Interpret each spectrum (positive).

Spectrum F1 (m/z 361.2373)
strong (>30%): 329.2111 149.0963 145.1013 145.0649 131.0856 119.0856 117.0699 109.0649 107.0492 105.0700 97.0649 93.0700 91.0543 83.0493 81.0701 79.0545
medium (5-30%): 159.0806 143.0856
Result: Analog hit: Canrenoic acid | CC12CCC(=O)C=C1C=CC1C2CCC2(C)C1CCC2(O)CCC(=O)O | [M+H]+ | delta +2.0157 | +H2. (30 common, 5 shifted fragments) So [M+H]+ of C22H32O4. The link is tentative. Elutes at 629 s.
Assigned peaks: 79.0545 C6H7+; 81.0701 C6H9+; 83.0493 C5H7O+; 91.0543 C7H7+; 93.0700 C7H9+; 97.0649 C6H9O+; 105.0700 C8H9+; 107.0492 C7H7O+; 109.0649 C7H9O+; 117.0699 C9H9+; 119.0856 C9H11+; 131.0856 C10H11+; 143.0856 C11H11+; 145.1013 C11H13+; 149.0963 C10H13O+; 159.0806 C11H11O+

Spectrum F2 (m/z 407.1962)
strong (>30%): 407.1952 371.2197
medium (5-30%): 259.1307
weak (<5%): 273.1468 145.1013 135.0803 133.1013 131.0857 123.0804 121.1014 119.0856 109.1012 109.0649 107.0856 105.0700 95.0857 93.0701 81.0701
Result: C21H33ClNaO4+; most likely C21H33ClO4 as [M+Na]+. No structure assigned. Estimated probability 0.98. Elutes at 614 s.
Candidates for C21H33ClO4 [M+Na]+, with the chance of each: O=C(O)CCCC=CCC1C(Cl)CC(O)C1C=CC(O)C1CCCCC1: 0.23; COC(=O)CCCCCCC1C(Cl)CC(O)C1C#CC1(O)CCCCC1: 0.09; none of these: 0.68
Assigned peaks: 259.1307 C14H20NaO3+; 371.2197 C21H32NaO4+; 407.1952 C21H33ClNaO4+ (precursor)

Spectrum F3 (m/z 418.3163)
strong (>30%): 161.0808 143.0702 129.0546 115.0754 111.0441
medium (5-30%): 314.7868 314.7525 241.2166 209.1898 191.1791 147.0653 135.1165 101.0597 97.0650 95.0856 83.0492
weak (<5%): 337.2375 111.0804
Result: C22H44NO6+; most likely C22H40O6 as [M+NH4]+. No structure assigned. Likely class: Fatty Acyls. Estimated probability 1.00. Elutes at 659 s.
Assigned peaks: 83.0492 C5H7O+; 95.0856 C7H11+; 97.0650 C6H9O+; 101.0597 C5H9O2+; 111.0441 C6H7O2+; 111.0804 C7H11O+; 115.0754 C6H11O2+; 129.0546 C6H9O3+; 135.1165 C10H15+; 143.0702 C7H11O3+; 147.0653 C6H11O4+; 161.0808 C7H13O4+; 191.1791 C14H23+; 209.1898 C14H25O+; 241.2166 C15H29O2+; 337.2375 C20H33O4+

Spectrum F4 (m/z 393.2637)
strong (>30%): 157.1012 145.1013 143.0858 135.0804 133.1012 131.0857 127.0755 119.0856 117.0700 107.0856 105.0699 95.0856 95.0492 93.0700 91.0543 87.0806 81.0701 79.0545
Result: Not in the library, but it fragments like Hydrocortisone (CC12CCC(=O)C=C1CCC1C2C(O)CC2(C)C1CCC2(O)C(=O)CO) offset by +30.0470 = +C2H6. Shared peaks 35, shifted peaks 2. Likely C23H36O5, observed as [M+H]+. The formula is firmer than the structure. Elutes at 624 s.
Assigned peaks: 79.0545 C6H7+; 81.0701 C6H9+; 91.0543 C7H7+; 93.0700 C7H9+; 95.0492 C6H7O+; 95.0856 C7H11+; 105.0699 C8H9+; 107.0856 C8H11+; 117.0700 C9H9+; 119.0856 C9H11+; 131.0857 C10H11+; 135.0804 C9H11O+; 143.0858 C11H11+; 145.1013 C11H13+; 157.1012 C12H13+

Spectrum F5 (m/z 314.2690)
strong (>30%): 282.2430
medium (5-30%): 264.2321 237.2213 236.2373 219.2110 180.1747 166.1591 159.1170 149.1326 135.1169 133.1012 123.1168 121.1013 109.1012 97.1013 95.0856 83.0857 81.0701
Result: C18H36NO3+; most likely C18H35NO3 as [M+H]+. No structure assigned. Estimated probability 0.90. Elutes at 623 s.
Assigned peaks: 81.0701 C6H9+; 83.0857 C6H11+; 95.0856 C7H11+; 97.1013 C7H13+; 109.1012 C8H13+; 121.1013 C9H13+; 123.1168 C9H15+; 135.1169 C10H15+; 149.1326 C11H17+; 159.1170 C12H15+; 166.1591 C11H20N+; 180.1747 C12H22N+; 219.2110 C16H27+; 236.2373 C16H30N+; 237.2213 C16H29O+; 264.2321 C17H30NO+; 282.2430 C17H32NO2+

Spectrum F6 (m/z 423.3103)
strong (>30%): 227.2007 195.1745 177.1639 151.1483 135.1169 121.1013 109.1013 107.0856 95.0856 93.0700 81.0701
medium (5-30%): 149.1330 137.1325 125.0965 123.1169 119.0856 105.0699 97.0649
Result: The ion is C25H43O5+. Estimated probability 0.99. Elutes at 637 s.
Assigned peaks: 81.0701 C6H9+; 93.0700 C7H9+; 95.0856 C7H11+; 97.0649 C6H9O+; 105.0699 C8H9+; 107.0856 C8H11+; 109.1013 C8H13+; 119.0856 C9H11+; 121.1013 C9H13+; 123.1169 C9H15+; 125.0965 C8H13O+; 135.1169 C10H15+; 137.1325 C10H17+; 149.1330 C11H17+; 151.1483 C11H19+; 177.1639 C13H21+; 195.1745 C13H23O+; 227.2007 C14H27O2+

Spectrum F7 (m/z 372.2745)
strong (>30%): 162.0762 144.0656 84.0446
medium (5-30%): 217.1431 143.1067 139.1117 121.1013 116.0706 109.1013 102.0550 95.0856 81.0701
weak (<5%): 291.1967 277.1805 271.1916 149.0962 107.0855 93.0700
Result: C20H38NO5+; most likely C20H37NO5 as [M+H]+. No structure assigned. Likely class: Carboxylic acids and derivatives. Estimated probability 0.94. Elutes at 628 s.
Candidates for C20H37NO5 [M+H]+, with the chance of each: 5-methoxy-5-oxo-4-(tetradecanoylamino)pentanoic acid, CCCCCCCCCCCCCC(=O)NC(CCC(=O)O)C(=O)OC: 0.18; none of these: 0.82
Assigned peaks: 81.0701 C6H9+; 84.0446 C4H6NO+; 93.0700 C7H9+; 95.0856 C7H11+; 102.0550 C4H8NO2+; 107.0855 C8H11+; 109.1013 C8H13+; 116.0706 C5H10NO2+; 121.1013 C9H13+; 139.1117 C9H15O+; 143.1067 C8H15O2+; 144.0656 C6H10NO3+; 162.0762 C6H12NO4+; 217.1431 C11H21O4+; 277.1805 C17H25O3+

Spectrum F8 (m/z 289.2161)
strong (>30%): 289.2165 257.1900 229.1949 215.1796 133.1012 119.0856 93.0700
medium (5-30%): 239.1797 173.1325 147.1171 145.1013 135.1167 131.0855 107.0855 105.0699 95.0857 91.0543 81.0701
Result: The ion is C19H29O2+. Estimated probability 1.00. Elutes at 659 s.
Assigned peaks: 81.0701 C6H9+; 91.0543 C7H7+; 93.0700 C7H9+; 95.0857 C7H11+; 105.0699 C8H9+; 107.0855 C8H11+; 119.0856 C9H11+; 131.0855 C10H11+; 135.1167 C10H15+; 145.1013 C11H13+; 147.1171 C11H15+; 173.1325 C13H17+; 215.1796 C16H23+; 229.1949 C17H25+; 239.1797 C18H23+; 257.1900 C18H25O+; 289.2165 C19H29O2+ (precursor)

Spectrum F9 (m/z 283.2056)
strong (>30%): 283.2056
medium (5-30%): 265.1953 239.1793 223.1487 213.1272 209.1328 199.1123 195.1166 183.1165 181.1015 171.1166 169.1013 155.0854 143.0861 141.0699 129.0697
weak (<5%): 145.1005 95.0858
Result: The ion is C20H27O+. Estimated probability 1.00. Elutes at 661 s.
Assigned peaks: 95.0858 C7H11+; 129.0697 C10H9+; 141.0699 C11H9+; 143.0861 C11H11+; 145.1005 C11H13+; 155.0854 C12H11+; 169.1013 C13H13+; 171.1166 C13H15+; 181.1015 C14H13+; 183.1165 C14H15+; 195.1166 C15H15+; 199.1123 C14H15O+; 209.1328 C16H17+; 213.1272 C15H17O+; 223.1487 C17H19+; 239.1793 C18H23+; 265.1953 C20H25+; 283.2056 C20H27O+ (precursor)

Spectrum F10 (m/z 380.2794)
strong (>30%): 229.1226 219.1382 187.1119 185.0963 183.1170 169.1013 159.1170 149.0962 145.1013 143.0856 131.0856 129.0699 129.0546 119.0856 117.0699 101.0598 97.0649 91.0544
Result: C22H38NO4+; most likely C22H34O4 as [M+NH4]+. No structure assigned. Estimated probability 0.97. Elutes at 638 s.
Assigned peaks: 91.0544 C7H7+; 97.0649 C6H9O+; 101.0598 C5H9O2+; 117.0699 C9H9+; 119.0856 C9H11+; 129.0546 C6H9O3+; 129.0699 C10H9+; 131.0856 C10H11+; 143.0856 C11H11+; 145.1013 C11H13+; 149.0962 C10H13O+; 159.1170 C12H15+; 169.1013 C13H13+; 183.1170 C14H15+; 185.0963 C13H13O+; 187.1119 C13H15O+; 219.1382 C14H19O2+

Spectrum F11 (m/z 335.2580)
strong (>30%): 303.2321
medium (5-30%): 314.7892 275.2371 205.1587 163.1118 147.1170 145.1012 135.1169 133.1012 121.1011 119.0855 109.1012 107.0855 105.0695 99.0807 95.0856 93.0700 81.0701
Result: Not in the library, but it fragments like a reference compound (C=C1CCC2C(C)(C)CCCC2(C)C1CCC(=CC(=O)OC)COC(C)=O) offset by -42.0106 = -C2H2O. (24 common, 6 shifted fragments) Ion C21H35O3+, neutral C21H34O3. Treat the relationship as a lead only. Elutes at 657 s.
Assigned peaks: 81.0701 C6H9+; 93.0700 C7H9+; 95.0856 C7H11+; 105.0695 C8H9+; 107.0855 C8H11+; 109.1012 C8H13+; 119.0855 C9H11+; 121.1011 C9H13+; 135.1169 C10H15+; 145.1012 C11H13+; 147.1170 C11H15+; 205.1587 C14H21O+; 275.2371 C19H31O+; 303.2321 C20H31O2+

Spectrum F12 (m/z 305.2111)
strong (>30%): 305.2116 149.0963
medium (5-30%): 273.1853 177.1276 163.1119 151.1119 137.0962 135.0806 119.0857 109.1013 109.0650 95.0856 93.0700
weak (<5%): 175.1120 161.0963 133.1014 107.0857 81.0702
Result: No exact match. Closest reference: FA 18:3;O ([M+H-H2O]+ 277.2162), shifted by +27.9949 (+CO). 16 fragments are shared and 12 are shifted. Ion formula C19H29O3+. The formula is firmer than the structure. Elutes at 644 s.
Assigned peaks: 81.0702 C6H9+; 93.0700 C7H9+; 95.0856 C7H11+; 107.0857 C8H11+; 109.0650 C7H9O+; 109.1013 C8H13+; 119.0857 C9H11+; 135.0806 C9H11O+; 137.0962 C9H13O+; 149.0963 C10H13O+; 151.1119 C10H15O+; 161.0963 C11H13O+; 163.1119 C11H15O+; 175.1120 C12H15O+; 177.1276 C12H17O+; 305.2116 C19H29O3+ (precursor)

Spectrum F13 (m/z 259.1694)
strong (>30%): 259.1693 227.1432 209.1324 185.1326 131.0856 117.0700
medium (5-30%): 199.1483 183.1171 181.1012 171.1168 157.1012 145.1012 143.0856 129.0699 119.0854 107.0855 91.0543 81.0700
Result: The ion is C17H23O2+. Estimated probability 1.00. Elutes at 625 s.
Assigned peaks: 81.0700 C6H9+; 91.0543 C7H7+; 107.0855 C8H11+; 117.0700 C9H9+; 119.0854 C9H11+; 129.0699 C10H9+; 131.0856 C10H11+; 143.0856 C11H11+; 145.1012 C11H13+; 157.1012 C12H13+; 171.1168 C13H15+; 181.1012 C14H13+; 183.1171 C14H15+; 185.1326 C14H17+; 199.1483 C15H19+; 209.1324 C16H17+; 227.1432 C16H19O+; 259.1693 C17H23O2+ (precursor)

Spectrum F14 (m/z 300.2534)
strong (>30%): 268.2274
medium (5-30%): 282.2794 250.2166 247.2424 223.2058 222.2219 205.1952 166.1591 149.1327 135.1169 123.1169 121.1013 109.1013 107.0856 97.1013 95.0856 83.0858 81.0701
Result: C17H34NO3+; most likely C17H33NO3 as [M+H]+. No structure assigned. Estimated probability 0.99. Elutes at 608 s.
Assigned peaks: 81.0701 C6H9+; 83.0858 C6H11+; 95.0856 C7H11+; 97.1013 C7H13+; 107.0856 C8H11+; 109.1013 C8H13+; 121.1013 C9H13+; 123.1169 C9H15+; 135.1169 C10H15+; 149.1327 C11H17+; 166.1591 C11H20N+; 205.1952 C15H25+; 222.2219 C15H28N+; 223.2058 C15H27O+; 250.2166 C16H28NO+; 268.2274 C16H30NO2+

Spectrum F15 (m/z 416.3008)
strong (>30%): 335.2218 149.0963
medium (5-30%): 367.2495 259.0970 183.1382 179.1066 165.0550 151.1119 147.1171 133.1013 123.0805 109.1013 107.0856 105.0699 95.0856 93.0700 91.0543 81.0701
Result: C22H42NO6+; most likely C22H38O6 as [M+NH4]+. No structure assigned. Estimated probability 0.95. Elutes at 624 s.
Assigned peaks: 81.0701 C6H9+; 91.0543 C7H7+; 93.0700 C7H9+; 95.0856 C7H11+; 105.0699 C8H9+; 107.0856 C8H11+; 109.1013 C8H13+; 123.0805 C8H11O+; 147.1171 C11H15+; 149.0963 C10H13O+; 151.1119 C10H15O+; 165.0550 C9H9O3+; 179.1066 C11H15O2+; 183.1382 C11H19O2+; 335.2218 C20H31O4+

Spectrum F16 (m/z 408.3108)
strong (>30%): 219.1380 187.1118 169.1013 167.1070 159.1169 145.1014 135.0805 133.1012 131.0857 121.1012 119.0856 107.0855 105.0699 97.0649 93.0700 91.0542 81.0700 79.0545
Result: The ion is C24H42NO4+. Estimated probability 1.00. Elutes at 639 s.
Assigned peaks: 79.0545 C6H7+; 81.0700 C6H9+; 91.0542 C7H7+; 93.0700 C7H9+; 97.0649 C6H9O+; 105.0699 C8H9+; 107.0855 C8H11+; 119.0856 C9H11+; 121.1012 C9H13+; 131.0857 C10H11+; 135.0805 C9H11O+; 145.1014 C11H13+; 159.1169 C12H15+; 167.1070 C10H15O2+; 169.1013 C13H13+; 187.1118 C13H15O+; 219.1380 C14H19O2+

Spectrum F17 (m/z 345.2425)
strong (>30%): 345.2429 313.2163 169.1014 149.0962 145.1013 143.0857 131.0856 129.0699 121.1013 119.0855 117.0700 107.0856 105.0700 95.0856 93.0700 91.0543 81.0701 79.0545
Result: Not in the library, but it fragments like Corticosterone (CC12CCC(=O)C=C1CCC1C2C(O)CC2(C)C(C(=O)CO)CCC12) offset by -1.9793 = +CH2 -O. (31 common, 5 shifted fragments) Ion C22H33O3+, neutral C22H32O3. Treat the relationship as a lead only. Elutes at 650 s.
Assigned peaks: 79.0545 C6H7+; 81.0701 C6H9+; 91.0543 C7H7+; 93.0700 C7H9+; 95.0856 C7H11+; 105.0700 C8H9+; 107.0856 C8H11+; 117.0700 C9H9+; 119.0855 C9H11+; 121.1013 C9H13+; 129.0699 C10H9+; 131.0856 C10H11+; 143.0857 C11H11+; 145.1013 C11H13+; 149.0962 C10H13O+; 169.1014 C13H13+; 345.2429 C22H33O3+ (precursor)

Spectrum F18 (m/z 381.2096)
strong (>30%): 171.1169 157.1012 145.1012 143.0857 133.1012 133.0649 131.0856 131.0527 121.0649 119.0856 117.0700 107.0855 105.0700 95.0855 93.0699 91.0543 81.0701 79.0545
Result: Formula only (level 4): ion C21H33O4S+; adduct uncertain. Elutes at 624 s.
Assigned peaks: 79.0545 C6H7+; 81.0701 C6H9+; 91.0543 C7H7+; 93.0699 C7H9+; 95.0855 C7H11+; 105.0700 C8H9+; 107.0855 C8H11+; 117.0700 C9H9+; 119.0856 C9H11+; 121.0649 C8H9O+; 131.0527 C6H11OS+; 131.0856 C10H11+; 133.0649 C9H9O+; 143.0857 C11H11+; 145.1012 C11H13+; 157.1012 C12H13+; 171.1169 C13H15+

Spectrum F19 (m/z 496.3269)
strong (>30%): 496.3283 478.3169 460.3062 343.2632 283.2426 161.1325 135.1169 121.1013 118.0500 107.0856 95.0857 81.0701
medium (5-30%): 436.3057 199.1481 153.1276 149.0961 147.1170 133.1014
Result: The ion is C27H46NO7+. Estimated probability 0.98. Elutes at 644 s.
Assigned peaks: 81.0701 C6H9+; 95.0857 C7H11+; 107.0856 C8H11+; 118.0500 C4H8NO3+; 121.1013 C9H13+; 135.1169 C10H15+; 147.1170 C11H15+; 149.0961 C10H13O+; 153.1276 C10H17O+; 161.1325 C12H17+; 199.1481 C15H19+; 283.2426 C21H31+; 343.2632 C23H35O2+; 436.3057 C25H42NO5+; 460.3062 C27H42NO5+; 478.3169 C27H44NO6+; 496.3283 C27H46NO7+ (precursor)

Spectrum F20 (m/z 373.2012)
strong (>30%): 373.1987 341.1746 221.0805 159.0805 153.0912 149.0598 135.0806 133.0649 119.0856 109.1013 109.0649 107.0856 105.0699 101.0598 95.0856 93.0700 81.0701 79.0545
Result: The ion is C22H29O5+. Estimated probability 1.00. Elutes at 616 s.
Assigned peaks: 79.0545 C6H7+; 81.0701 C6H9+; 93.0700 C7H9+; 95.0856 C7H11+; 101.0598 C5H9O2+; 105.0699 C8H9+; 107.0856 C8H11+; 109.0649 C7H9O+; 109.1013 C8H13+; 119.0856 C9H11+; 133.0649 C9H9O+; 135.0806 C9H11O+; 149.0598 C9H9O2+; 153.0912 C9H13O2+; 159.0805 C11H11O+; 221.0805 C12H13O4+; 341.1746 C21H25O4+; 373.1987 C22H29O5+ (precursor)

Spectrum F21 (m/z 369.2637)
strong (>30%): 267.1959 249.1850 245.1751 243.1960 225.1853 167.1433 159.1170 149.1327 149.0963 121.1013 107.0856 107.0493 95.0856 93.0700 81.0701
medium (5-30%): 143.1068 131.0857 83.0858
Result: The ion is C21H37O5+. Estimated probability 0.97. Elutes at 648 s.
Assigned peaks: 81.0701 C6H9+; 83.0858 C6H11+; 93.0700 C7H9+; 95.0856 C7H11+; 107.0493 C7H7O+; 107.0856 C8H11+; 121.1013 C9H13+; 131.0857 C10H11+; 143.1068 C8H15O2+; 149.0963 C10H13O+; 149.1327 C11H17+; 159.1170 C12H15+; 167.1433 C11H19O+; 225.1853 C14H25O2+; 243.1960 C14H27O3+; 245.1751 C13H25O4+; 249.1850 C16H25O2+; 267.1959 C16H27O3+

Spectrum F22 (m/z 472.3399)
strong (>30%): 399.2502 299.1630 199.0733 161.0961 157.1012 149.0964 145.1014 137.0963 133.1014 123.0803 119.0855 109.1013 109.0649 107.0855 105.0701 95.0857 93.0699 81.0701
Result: The ion is C27H47NNaO4+. Another ion of the same compound would help confirm this. Estimated probability 0.93. Elutes at 620 s.
Assigned peaks: 81.0701 C6H9+; 93.0699 C7H9+; 95.0857 C7H11+; 105.0701 C8H9+; 107.0855 C8H11+; 109.0649 C7H9O+; 109.1013 C8H13+; 119.0855 C9H11+; 123.0803 C8H11O+; 137.0963 C9H13O+; 145.1014 C11H13+; 149.0964 C10H13O+; 157.1012 C12H13+; 161.0961 C11H13O+; 199.0733 C11H12NaO2+; 299.1630 C17H24NaO3+; 399.2502 C23H36NaO4+

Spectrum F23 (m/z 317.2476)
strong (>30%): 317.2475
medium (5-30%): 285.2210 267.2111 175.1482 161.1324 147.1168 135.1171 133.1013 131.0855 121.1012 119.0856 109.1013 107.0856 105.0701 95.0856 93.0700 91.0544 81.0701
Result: The ion is C21H33O2+. Estimated probability 1.00. Elutes at 671 s.
Assigned peaks: 81.0701 C6H9+; 91.0544 C7H7+; 93.0700 C7H9+; 95.0856 C7H11+; 105.0701 C8H9+; 107.0856 C8H11+; 109.1013 C8H13+; 119.0856 C9H11+; 121.1012 C9H13+; 131.0855 C10H11+; 135.1171 C10H15+; 147.1168 C11H15+; 161.1324 C12H17+; 175.1482 C13H19+; 267.2111 C20H27+; 285.2210 C20H29O+; 317.2475 C21H33O2+ (precursor)

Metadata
Source given for the study: Ocean Environmental Samples
Mass spectrometer: Q Exactive
Study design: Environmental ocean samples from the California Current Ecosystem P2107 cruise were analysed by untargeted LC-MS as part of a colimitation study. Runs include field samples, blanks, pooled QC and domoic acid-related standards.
Sample metadata: method: Q Exactive
Data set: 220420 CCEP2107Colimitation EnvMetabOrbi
Keywords: Ocean
